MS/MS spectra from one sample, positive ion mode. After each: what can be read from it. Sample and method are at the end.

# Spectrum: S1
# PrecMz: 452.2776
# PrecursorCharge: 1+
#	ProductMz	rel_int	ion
1	171.1385	68	C10H19O2+
2	280.2593	20
3	311.2573	100	C19H35O3+ (loss of C2H8NO4P)
4	312.2620	29
5	405.1649	22
6	423.1763	24
7	424.1786	17
8	434.2683	26
9	446.1806	14
10	452.2794	60	C21H43NO7P+ (precursor)
//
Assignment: [M+H]+ of LPE 16:1, C21H42NO7P (rule-based lipid annotation). Eluted at 5.4 min.

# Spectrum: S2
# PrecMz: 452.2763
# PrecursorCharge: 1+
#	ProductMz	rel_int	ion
1	171.1406	23
2	299.1372	14
3	311.2576	100	C19H35O3+ (loss of C2H8NO4P)
4	312.2665	14
5	391.2249	20	C19H36O6P+ (loss of C2H7NO)
6	405.1599	17
7	434.2659	33	C21H41NO6P+ (loss of H2O)
8	446.1574	15
9	446.2584	14
10	452.2794	60	C21H43NO7P+ (precursor)
//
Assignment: Level 3: LPE 16:1 | C21H42NO7P | [M+H]+. Eluted at 5.5 min.

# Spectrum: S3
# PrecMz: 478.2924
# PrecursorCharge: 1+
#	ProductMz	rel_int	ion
1	123.1217	10
2	337.2719	100	C21H37O3+ (loss of C2H8NO4P)
3	338.2748	13
4	369.1358	12
5	405.1612	15
6	406.1649	23
7	409.1483	13
8	411.1673	9
9	423.1736	23
10	424.1845	9
//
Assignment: Composition C23H45NO7P+; not identified further. Class: Glycerophospholipids. Eluted at 5.5 min.

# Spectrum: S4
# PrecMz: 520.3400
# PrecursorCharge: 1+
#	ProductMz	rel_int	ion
1	86.0967	4	C5H12N+
2	104.1067	27	C5H14NO+
3	124.9997	11	C2H6O4P+
4	184.0730	100	C5H15NO4P+
5	185.0759	7
6	258.1092	4
7	502.3303	4
8	517.2995	8
9	518.2999	4
10	520.3400	97	C26H51NO7P+ (precursor)
//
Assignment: lysophosphatidylcholine; LPC 18:2; C26H50NO7P; [M+H]+. Eluted at 5.6 min.

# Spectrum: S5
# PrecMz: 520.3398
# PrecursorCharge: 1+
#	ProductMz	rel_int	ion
1	86.0962	2	C5H12N+
2	104.1069	17	C5H14NO+
3	124.9995	6	C2H6O4P+
4	184.0729	50	C5H15NO4P+
5	185.0764	3
6	337.2715	2
7	502.3320	4
8	517.2963	6
9	518.3024	4
10	520.3402	100	C26H51NO7P+ (precursor)
//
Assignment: Fragments are those of a lysophosphatidylcholine. Mass fits LPC 18:2, C26H50NO7P, as [M+H]+. The chain is known only by its carbons and double bonds. Eluted at 5.6 min.

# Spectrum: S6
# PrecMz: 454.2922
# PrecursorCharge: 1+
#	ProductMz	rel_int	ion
1	199.1693	27	C12H23O2+
2	200.1730	3
3	282.2790	2
4	311.2602	2
5	313.2730	100	C19H37O3+ (loss of C2H8NO4P)
6	314.2771	16
7	315.2816	2
8	437.3112	5
9	438.3143	2
10	454.2906	4	C21H45NO7P+ (precursor)
//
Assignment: Fragments are those of a lysophosphatidylethanolamine. Mass fits LPE 16:0, C21H44NO7P, as [M+H]+. Eluted at 5.7 min.

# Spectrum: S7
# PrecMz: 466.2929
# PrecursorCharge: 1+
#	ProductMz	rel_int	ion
1	190.0718	7
2	199.1683	10	C12H23O2+
3	313.2757	8
4	325.2746	100
5	326.2792	24
6	419.1754	13
7	437.1908	19
8	448.2810	13	C22H43NO6P+ (loss of H2O)
9	449.2773	7
10	466.2894	49	C22H45NO7P+ (precursor)
//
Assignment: Fragments are those of a lysophosphatidylethanolamine. Mass fits LPE 17:1, C22H44NO7P, as [M+H]+. Double-bond position and branching are not determined. Eluted at 5.7 min.

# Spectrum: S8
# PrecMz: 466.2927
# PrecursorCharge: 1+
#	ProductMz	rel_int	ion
1	155.0101	10	C3H8O5P+
2	190.0699	7
3	199.1735	6
4	294.2744	6
5	325.2742	100	C20H37O3+ (loss of C2H8NO4P)
6	326.2747	14
7	405.2345	7
8	448.2817	17	C22H43NO6P+ (loss of H2O)
9	449.2876	6
10	466.2937	50	C22H45NO7P+ (precursor)
//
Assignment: Lipid: LPE 17:1 (C22H44NO7P, [M+H]+). Eluted at 5.7 min.

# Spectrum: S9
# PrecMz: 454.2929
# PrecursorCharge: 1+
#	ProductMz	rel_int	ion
1	198.0512	3
2	216.0630	4	C5H15NO6P+
3	282.2791	8	C18H36NO+ (loss of C3H9O6P)
4	313.2740	100	C19H37O3+ (loss of C2H8NO4P)
5	314.2765	17
6	315.2782	2
7	393.2390	6	C19H38O6P+ (loss of C2H7NO)
8	436.2826	19	C21H43NO6P+ (loss of H2O)
9	437.2841	5
10	454.2933	49	C21H45NO7P+ (precursor)
//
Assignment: lysophosphatidylethanolamine; LPE 16:0; C21H44NO7P; [M+H]+. Eluted at 5.8 min.

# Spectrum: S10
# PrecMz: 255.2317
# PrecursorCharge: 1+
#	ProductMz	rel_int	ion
1	83.0851	42	C6H11+ (loss of C10H20O2)
2	85.1009	46	C6H13+ (loss of C10H18O2)
3	97.1014	40	C7H13+ (loss of C9H18O2)
4	121.1002	35	C9H13+ (loss of C7H18O2)
5	135.1157	47	C10H15+ (loss of C6H16O2)
6	153.1285	36
7	163.1471	32
8	219.2107	69	C16H27+ (loss of 2 H2O)
9	237.2208	100	C16H29O+ (loss of H2O)
10	238.2245	31
//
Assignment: Composition C16H31O2+; not identified further. Eluted at 5.8 min.

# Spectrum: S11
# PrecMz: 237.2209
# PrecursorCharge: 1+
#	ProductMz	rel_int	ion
1	81.0688	10	C6H9+ (loss of C10H20O)
2	93.0693	10	C7H9+ (loss of C9H20O)
3	95.0882	7
4	97.1030	11
5	123.1158	7	C9H15+ (loss of C7H14O)
6	135.1186	13
7	137.1329	6	C10H17+ (loss of C6H12O)
8	149.1337	12
9	219.2100	52	C16H27+ (loss of H2O)
10	237.2197	100	C16H29O+ (precursor)
//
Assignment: Composition C16H29O+; not identified further. Eluted at 5.8 min.

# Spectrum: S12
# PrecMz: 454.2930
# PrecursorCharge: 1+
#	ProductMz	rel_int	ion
1	155.0101	3
2	216.0613	5
3	282.2784	10	C18H36NO+ (loss of C3H9O6P)
4	313.2740	100	C19H37O3+ (loss of C2H8NO4P)
5	314.2774	19
6	315.2785	3
7	393.2398	9	C19H38O6P+ (loss of C2H7NO)
8	436.2812	22	C21H43NO6P+ (loss of H2O)
9	437.2834	4
10	454.2923	53	C21H45NO7P+ (precursor)
//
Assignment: Level 3: LPE 16:0 | C21H44NO7P | [M+H]+. Eluted at 5.8 min.

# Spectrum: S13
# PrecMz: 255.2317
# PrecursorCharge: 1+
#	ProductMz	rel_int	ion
1	83.0849	36	C6H11+ (loss of C10H20O2)
2	97.1010	29	C7H13+ (loss of C9H18O2)
3	121.1012	30	C9H13+ (loss of C7H18O2)
4	125.0950	30	C8H13O+ (loss of C8H18O)
5	135.1160	36	C10H15+ (loss of C6H16O2)
6	139.1116	44	C9H15O+ (loss of C7H16O)
7	149.1324	48
8	163.1484	29
9	219.2105	75	C16H27+ (loss of 2 H2O)
10	237.2203	100	C16H29O+ (loss of H2O)
//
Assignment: Composition C16H31O2+; not identified further. Eluted at 5.8 min.

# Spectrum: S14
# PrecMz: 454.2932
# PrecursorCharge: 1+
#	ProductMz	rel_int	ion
1	198.0535	2
2	216.0634	5	C5H15NO6P+
3	282.2775	10
4	313.2739	100	C19H37O3+ (loss of C2H8NO4P)
5	314.2763	18
6	315.2791	2
7	393.2395	8	C19H38O6P+ (loss of C2H7NO)
8	436.2824	21	C21H43NO6P+ (loss of H2O)
9	437.2862	5
10	454.2934	54	C21H45NO7P+ (precursor)
//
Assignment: Level 3: LPE 16:0 | C21H44NO7P | [M+H]+. Eluted at 5.8 min.

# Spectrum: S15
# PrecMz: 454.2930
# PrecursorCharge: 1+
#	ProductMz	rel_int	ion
1	155.0101	2
2	216.0618	4
3	282.2785	9	C18H36NO+ (loss of C3H9O6P)
4	313.2737	100	C19H37O3+ (loss of C2H8NO4P)
5	314.2764	15
6	315.2811	3
7	393.2401	9	C19H38O6P+ (loss of C2H7NO)
8	436.2816	16	C21H43NO6P+ (loss of H2O)
9	437.2856	3
10	454.2930	53	C21H45NO7P+ (precursor)
//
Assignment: LPE 16:0, C21H44NO7P, [M+H]+; lysophosphatidylethanolamine by its class-specific fragments. Eluted at 5.8 min.

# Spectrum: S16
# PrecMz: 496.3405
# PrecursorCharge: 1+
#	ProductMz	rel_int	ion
1	86.0597	3	C4H8NO+
2	86.0962	3	C5H12N+
3	104.1063	24	C5H14NO+
4	184.0738	78	C5H15NO4P+
5	185.0733	5
6	199.1700	3
7	258.1100	3
8	313.2706	4
9	478.3322	6
10	496.3403	100	C24H51NO7P+ (precursor)
//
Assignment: Lipid: LPC 16:0 (C24H50NO7P, [M+H]+). Eluted at 5.8 min.

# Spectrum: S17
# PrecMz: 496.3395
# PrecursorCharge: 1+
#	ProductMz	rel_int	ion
1	86.0594	4	C4H8NO+
2	86.0967	2	C5H12N+
3	104.1069	21	C5H14NO+
4	105.1094	3
5	124.9997	6	C2H6O4P+
6	133.0854	3
7	184.0724	56	C5H15NO4P+
8	313.2754	3
9	478.3303	5
10	496.3391	100	C24H51NO7P+ (precursor)
//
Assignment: Fragments are those of a lysophosphatidylcholine. Mass fits LPC 16:0, C24H50NO7P, as [M+H]+. Eluted at 5.8 min.

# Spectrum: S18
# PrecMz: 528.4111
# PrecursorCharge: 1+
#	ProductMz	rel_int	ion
1	85.1009	14	C6H13+
2	89.0596	29	C4H9O2+
3	133.0856	37	C6H13O3+
4	177.1104	21
5	371.2252	24
6	465.2458	15
7	511.3848	88	C26H55O9+ (loss of NH3)
8	525.2657	55
9	526.2705	23
10	528.4116	100	C26H58NO9+ (precursor)
//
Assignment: C26H58NO9+; most likely C26H54O9 as [M+NH4]+. No structure assigned. Eluted at 5.9 min.
Ranked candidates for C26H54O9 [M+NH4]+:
  CCCCCCCCCCOCCOCCOCCOCCOCCOCCOCCOCCO 0.45
  CC(C)CCCCCCCOCCOCCOCCOCCOCCOCCOCCOCCO 0.05
  CCCCCC(CCC)COCCOCCOCCOCCOCCOCCOCCOCCO 0.04
  other 0.46

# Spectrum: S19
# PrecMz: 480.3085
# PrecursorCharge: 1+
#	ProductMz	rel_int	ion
1	216.0640	4
2	308.2931	12	C20H38NO+ (loss of C3H9O6P)
3	309.2974	4
4	339.2888	100	C21H39O3+ (loss of C2H8NO4P)
5	340.2927	22
6	419.2532	8
7	462.2990	24
8	463.3029	7
9	467.3553	3
10	480.3084	75	C23H47NO7P+ (precursor)
//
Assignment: lysophosphatidylethanolamine; LPE 18:1; C23H46NO7P; [M+H]+. Eluted at 5.9 min.

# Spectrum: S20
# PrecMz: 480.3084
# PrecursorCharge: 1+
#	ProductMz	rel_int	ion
1	95.0842	3
2	198.0531	3
3	216.0625	5	C5H15NO6P+
4	308.2946	13	C20H38NO+ (loss of C3H9O6P)
5	339.2892	100	C21H39O3+ (loss of C2H8NO4P)
6	340.2928	19
7	419.2510	6
8	462.2960	26	C23H45NO6P+ (loss of H2O)
9	463.3001	6
10	480.3072	74	C23H47NO7P+ (precursor)
//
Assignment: Fragments are those of a lysophosphatidylethanolamine. Mass fits LPE 18:1, C23H46NO7P, as [M+H]+. Eluted at 5.9 min.

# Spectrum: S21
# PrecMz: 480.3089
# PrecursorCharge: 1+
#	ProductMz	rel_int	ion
1	165.0914	3
2	216.0650	7
3	308.2955	10
4	339.2887	100	C21H39O3+ (loss of C2H8NO4P)
5	340.2919	21
6	341.2957	4
7	419.2538	9	C21H40O6P+ (loss of C2H7NO)
8	462.3000	25
9	463.3009	8
10	480.3080	70	C23H47NO7P+ (precursor)
//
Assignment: lysophosphatidylethanolamine; LPE 18:1; C23H46NO7P; [M+H]+. Double-bond position and branching are not determined. Eluted at 5.9 min.

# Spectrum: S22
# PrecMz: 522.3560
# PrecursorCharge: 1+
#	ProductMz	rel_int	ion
1	86.0969	3
2	104.1064	23	C5H14NO+
3	124.9994	8	C2H6O4P+
4	184.0728	100	C5H15NO4P+
5	185.0765	6
6	203.1797	2
7	258.1110	3
8	339.2892	3
9	504.3383	6
10	522.3560	96	C26H53NO7P+ (precursor)
//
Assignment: Lipid: LPC 18:1 (C26H52NO7P, [M+H]+). Eluted at 5.9 min.

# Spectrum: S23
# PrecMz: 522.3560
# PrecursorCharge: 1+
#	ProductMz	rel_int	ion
1	86.0964	2	C5H12N+
2	104.1065	19	C5H14NO+
3	125.0004	5	C2H6O4P+
4	184.0730	56	C5H15NO4P+
5	185.0760	4
6	258.1113	2
7	339.2903	2
8	504.3464	5
9	505.3490	1
10	522.3552	100	C26H53NO7P+ (precursor)
//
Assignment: [M+H]+ of LPC 18:1, C26H52NO7P (rule-based lipid annotation). Eluted at 6.0 min.

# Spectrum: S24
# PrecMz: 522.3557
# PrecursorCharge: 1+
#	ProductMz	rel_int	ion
1	86.0963	3	C5H12N+
2	104.1069	18	C5H14NO+
3	124.9995	6	C2H6O4P+
4	184.0729	59	C5H15NO4P+
5	185.0760	4
6	258.1083	1
7	339.2903	2
8	504.3423	3	C26H51NO6P+ (loss of H2O)
9	505.3483	1
10	522.3554	100	C26H53NO7P+ (precursor)
//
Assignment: Fragments are those of a lysophosphatidylcholine. Mass fits LPC 18:1, C26H52NO7P, as [M+H]+. Eluted at 6.0 min.

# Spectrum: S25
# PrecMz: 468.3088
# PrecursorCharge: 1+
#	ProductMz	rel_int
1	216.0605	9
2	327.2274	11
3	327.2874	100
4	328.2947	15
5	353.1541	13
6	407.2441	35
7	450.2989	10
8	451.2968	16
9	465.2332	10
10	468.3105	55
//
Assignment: [M+H]+ of LPE 17:0, C22H46NO7P (rule-based lipid annotation). Eluted at 6.0 min.

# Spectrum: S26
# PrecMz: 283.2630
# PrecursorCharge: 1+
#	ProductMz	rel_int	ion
1	83.0857	26	C6H11+
2	85.1010	33	C6H13+ (loss of C12H22O2)
3	121.1004	23	C9H13+ (loss of C9H22O2)
4	135.1156	23	C10H15+ (loss of C8H20O2)
5	139.1122	28	C9H15O+ (loss of C9H20O)
6	149.1321	25	C11H17+ (loss of C7H18O2)
7	153.1270	37	C10H17O+ (loss of C8H18O)
8	247.2424	87	C18H31+ (loss of 2 H2O)
9	265.2530	100	C18H33O+ (loss of H2O)
10	266.2545	27
//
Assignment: Composition C18H35O2+; not identified further. Eluted at 6.4 min.

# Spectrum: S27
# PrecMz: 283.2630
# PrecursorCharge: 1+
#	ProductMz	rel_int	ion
1	83.0854	38	C6H11+
2	85.1012	35	C6H13+ (loss of C12H22O2)
3	97.1011	32	C7H13+ (loss of C11H22O2)
4	121.1011	31	C9H13+ (loss of C9H22O2)
5	135.1164	39	C10H15+ (loss of C8H20O2)
6	139.1115	29	C9H15O+ (loss of C9H20O)
7	149.1320	35	C11H17+ (loss of C7H18O2)
8	153.1269	34	C10H17O+ (loss of C8H18O)
9	247.2417	90	C18H31+ (loss of 2 H2O)
10	265.2528	100	C18H33O+ (loss of H2O)
//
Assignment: Composition C18H35O2+; not identified further. Eluted at 6.4 min.

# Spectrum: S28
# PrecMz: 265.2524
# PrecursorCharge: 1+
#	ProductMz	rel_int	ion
1	81.0702	7	C6H9+ (loss of C12H24O)
2	83.0855	13	C6H11+ (loss of C12H22O)
3	95.0858	14	C7H11+ (loss of C11H22O)
4	97.1012	8	C7H13+ (loss of C11H20O)
5	109.1013	10	C8H13+ (loss of C10H20O)
6	121.1014	13	C9H13+ (loss of C9H20O)
7	135.1154	9
8	247.2413	29	C18H31+ (loss of H2O)
9	248.2459	8
10	265.2527	100	C18H33O+ (precursor)
//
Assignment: Composition C18H33O+; not identified further. Class: Fatty Acyls. Eluted at 6.4 min.

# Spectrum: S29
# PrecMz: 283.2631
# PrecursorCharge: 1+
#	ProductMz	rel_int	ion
1	83.0857	38	C6H11+
2	85.1013	32	C6H13+ (loss of C12H22O2)
3	97.1012	33	C7H13+ (loss of C11H22O2)
4	121.1008	30	C9H13+ (loss of C9H22O2)
5	135.1164	36	C10H15+ (loss of C8H20O2)
6	139.1118	35	C9H15O+ (loss of C9H20O)
7	149.1323	35	C11H17+ (loss of C7H18O2)
8	153.1272	33	C10H17O+ (loss of C8H18O)
9	247.2416	84	C18H31+ (loss of 2 H2O)
10	265.2523	100	C18H33O+ (loss of H2O)
//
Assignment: Composition C18H35O2+; not identified further. Eluted at 6.4 min.

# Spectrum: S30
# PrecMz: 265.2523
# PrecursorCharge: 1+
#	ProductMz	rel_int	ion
1	81.0704	9	C6H9+ (loss of C12H24O)
2	83.0855	9	C6H11+ (loss of C12H22O)
3	95.0849	10	C7H11+ (loss of C11H22O)
4	97.1012	10	C7H13+ (loss of C11H20O)
5	109.1004	8	C8H13+ (loss of C10H20O)
6	121.1021	7
7	135.1163	10	C10H15+ (loss of C8H18O)
8	149.1324	8	C11H17+ (loss of C7H16O)
9	247.2422	34	C18H31+ (loss of H2O)
10	265.2520	100	C18H33O+ (precursor)
//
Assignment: Composition C18H33O+; not identified further. Class: Fatty Acyls. Eluted at 6.5 min.

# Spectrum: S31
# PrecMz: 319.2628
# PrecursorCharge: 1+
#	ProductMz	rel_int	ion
1	81.0705	29	C6H9+
2	87.0439	42	C4H7O2+
3	95.0499	32	C6H7O+
4	109.1006	27	C8H13+
5	113.0591	100	C6H9O2+
6	119.0866	23
7	133.1017	22	C10H13+ (loss of C11H22O2)
8	265.2488	26
9	283.2545	20
10	319.2589	21	C21H35O2+ (precursor)
//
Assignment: Composition C21H35O2+; not identified further. Eluted at 6.5 min.
Ranked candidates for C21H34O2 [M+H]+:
  3alpha-hydroxy-5alpha-pregnan-20-one, CC(=O)C1CCC2C3CCC4CC(O)CCC4(C)C3CCC12C 0.25
  CC(=O)OC1CCC2C3CCC4CCCCC4(C)C3CCC12C 0.08
  COC(=O)C1(C)CCCC2(C)C3CCC(C(C)C)=CC3CCC12 0.06
  CC(=O)OC1CC2C3CCC4CCCCC4(C)C3CCC2(C)C1 0.03
  other 0.58

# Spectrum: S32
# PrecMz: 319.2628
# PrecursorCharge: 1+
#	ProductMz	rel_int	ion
1	87.0434	25	C4H7O2+
2	95.0483	13	C6H7O+
3	109.1024	15
4	113.0595	100	C6H9O2+
5	121.1019	12	C9H13+ (loss of C12H22O2)
6	149.1315	12	C11H17+ (loss of C10H18O2)
7	223.1685	13	C14H23O2+ (loss of C7H12)
8	283.2648	22
9	301.2539	16
10	319.2639	50	C21H35O2+ (precursor)
//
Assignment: Composition C21H35O2+; not identified further. Eluted at 6.5 min.

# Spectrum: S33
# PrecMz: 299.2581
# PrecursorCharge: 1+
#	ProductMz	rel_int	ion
1	81.0698	8	C6H9+
2	83.0855	9	C6H11+
3	97.1014	12	C7H13+
4	123.1173	7	C9H15+ (loss of C9H20O3)
5	141.1274	26	C9H17O+ (loss of C9H18O2)
6	245.2268	12	C18H29+ (loss of 3 H2O)
7	253.2526	20	C17H33O+ (loss of CH2O2)
8	263.2372	17	C18H31O+ (loss of 2 H2O)
9	281.2469	17	C18H33O2+ (loss of H2O)
10	299.2574	100	C18H35O3+ (precursor)
//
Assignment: Composition C18H35O3+; not identified further. Class: Fatty Acyls. Eluted at 6.6 min.

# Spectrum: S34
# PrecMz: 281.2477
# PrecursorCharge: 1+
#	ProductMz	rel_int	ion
1	79.0547	21	C6H7+
2	81.0704	55	C6H9+
3	83.0858	29	C6H11+ (loss of C12H22O2)
4	97.1013	32	C7H13+ (loss of C11H20O2)
5	107.0846	23	C8H11+ (loss of C10H22O2)
6	123.1177	38
7	141.1274	100	C9H17O+ (loss of C9H16O)
8	253.2533	42
9	263.2363	20	C18H31O+ (loss of H2O)
10	281.2475	33	C18H33O2+ (precursor)
//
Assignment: Composition C18H33O2+; not identified further. Eluted at 6.6 min.

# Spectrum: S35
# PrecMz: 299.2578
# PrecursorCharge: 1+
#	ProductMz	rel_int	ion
1	81.0707	10	C6H9+
2	83.0857	9	C6H11+
3	97.1013	17	C7H13+
4	123.1167	10	C9H15+ (loss of C9H20O3)
5	141.1272	38	C9H17O+ (loss of C9H18O2)
6	245.2264	10	C18H29+ (loss of 3 H2O)
7	253.2520	24	C17H33O+ (loss of CH2O2)
8	263.2364	19	C18H31O+ (loss of 2 H2O)
9	281.2472	17	C18H33O2+ (loss of H2O)
10	299.2576	100	C18H35O3+ (precursor)
//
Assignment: Composition C18H35O3+; not identified further. Class: Fatty Acyls. Eluted at 6.6 min.

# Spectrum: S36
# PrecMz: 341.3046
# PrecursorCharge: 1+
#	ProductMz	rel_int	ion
1	81.0699	59	C6H9+
2	87.0436	23	C4H7O2+
3	95.0856	72	C7H11+
4	109.1007	41	C8H13+
5	121.1012	72	C9H13+
6	133.1011	23	C10H13+
7	135.1168	48	C10H15+
8	287.2720	43	C21H35+ (loss of 3 H2O)
9	305.2845	52
10	323.2938	100	C21H39O2+ (loss of H2O)
//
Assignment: C21H41O3+; most likely C21H40O3 as [M+H]+. No structure assigned. Eluted at 6.6 min.
Ranked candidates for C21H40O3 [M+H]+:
  henicosa-12,15-diene-1,2,4-triol, CCCCCC=CCC=CCCCCCCCC(O)CC(O)CO 0.27
  henicosa-12,15-diene-1,2,3-triol, CCCCCC=CCC=CCCCCCCCCC(O)C(O)CO 0.05
  other 0.68

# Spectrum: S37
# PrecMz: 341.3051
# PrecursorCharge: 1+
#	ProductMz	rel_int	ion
1	81.0697	56	C6H9+
2	83.0862	28	C6H11+
3	95.0857	65	C7H11+
4	109.1008	51	C8H13+
5	121.1012	64	C9H13+
6	135.1165	56	C10H15+
7	149.1329	28	C11H17+ (loss of C10H24O3)
8	287.2729	57	C21H35+ (loss of 3 H2O)
9	305.2822	40
10	323.2934	100	C21H39O2+ (loss of H2O)
//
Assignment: C21H41O3+; most likely C21H40O3 as [M+H]+. No structure assigned. Eluted at 6.6 min.
Ranked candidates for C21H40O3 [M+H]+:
  henicosa-12,15-diene-1,2,4-triol, CCCCCC=CCC=CCCCCCCCC(O)CC(O)CO 0.27
  henicosa-12,15-diene-1,2,3-triol, CCCCCC=CCC=CCCCCCCCCC(O)C(O)CO 0.05
  other 0.68

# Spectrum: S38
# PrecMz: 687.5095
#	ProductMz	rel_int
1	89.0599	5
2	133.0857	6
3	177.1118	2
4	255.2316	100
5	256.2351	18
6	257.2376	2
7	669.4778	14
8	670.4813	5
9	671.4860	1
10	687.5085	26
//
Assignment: No confident match or formula. Eluted at 6.9 min.

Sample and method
Source: Homo sapiens
MS platform: maXis
Preparation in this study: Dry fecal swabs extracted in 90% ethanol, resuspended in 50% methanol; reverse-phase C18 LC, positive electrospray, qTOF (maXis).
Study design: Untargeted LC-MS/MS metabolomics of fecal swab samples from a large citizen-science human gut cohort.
Material: feces
Clinical group: healthy
Extract: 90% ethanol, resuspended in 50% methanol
Study: AmericanGut3K dataset
